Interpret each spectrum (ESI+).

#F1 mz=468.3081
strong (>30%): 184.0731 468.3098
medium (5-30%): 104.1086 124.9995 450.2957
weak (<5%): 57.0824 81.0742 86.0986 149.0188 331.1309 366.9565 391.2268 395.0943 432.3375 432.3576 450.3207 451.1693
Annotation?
Level 3: LPC 14:0 | C22H46NO7P | [M+H]+. RT 1.1 min.

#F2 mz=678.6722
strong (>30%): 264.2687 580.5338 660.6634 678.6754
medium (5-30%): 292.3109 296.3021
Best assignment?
Main product ions: 660.6634 C44H86NO2+, 264.2687 C18H34N+. Likely formula C44H87NO3 ([M+H]+, ion C44H88NO3+). (p = 0.94). RT 9.1 min.

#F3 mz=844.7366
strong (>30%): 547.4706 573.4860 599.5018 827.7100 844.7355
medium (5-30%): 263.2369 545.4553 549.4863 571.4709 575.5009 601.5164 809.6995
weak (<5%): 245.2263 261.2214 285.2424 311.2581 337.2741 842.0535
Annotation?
triacylglycerol; TG 50:4; C53H94O6; [M+NH4]+. Sum composition; the individual chains are not resolved. RT 9.9 min.

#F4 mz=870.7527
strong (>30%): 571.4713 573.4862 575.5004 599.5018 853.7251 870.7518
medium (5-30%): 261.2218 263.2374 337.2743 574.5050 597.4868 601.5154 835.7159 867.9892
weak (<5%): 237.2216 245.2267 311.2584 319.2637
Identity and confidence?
Lipid: TG 52:5 (C55H96O6, [M+NH4]+). RT 10.0 min.

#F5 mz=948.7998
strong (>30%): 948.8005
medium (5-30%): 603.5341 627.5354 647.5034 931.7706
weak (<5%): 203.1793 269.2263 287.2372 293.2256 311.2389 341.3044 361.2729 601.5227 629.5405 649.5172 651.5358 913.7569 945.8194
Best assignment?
[M+NH4]+ of TG 58:8, C61H102O6 (rule-based lipid annotation). RT 10.4 min.

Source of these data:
Source given for the study: Homo sapiens/Rattus norvegicus
Study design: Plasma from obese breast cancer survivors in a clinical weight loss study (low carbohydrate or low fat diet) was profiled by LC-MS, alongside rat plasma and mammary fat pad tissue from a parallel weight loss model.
Sample metadata: method: QTOF positive mode
Dataset: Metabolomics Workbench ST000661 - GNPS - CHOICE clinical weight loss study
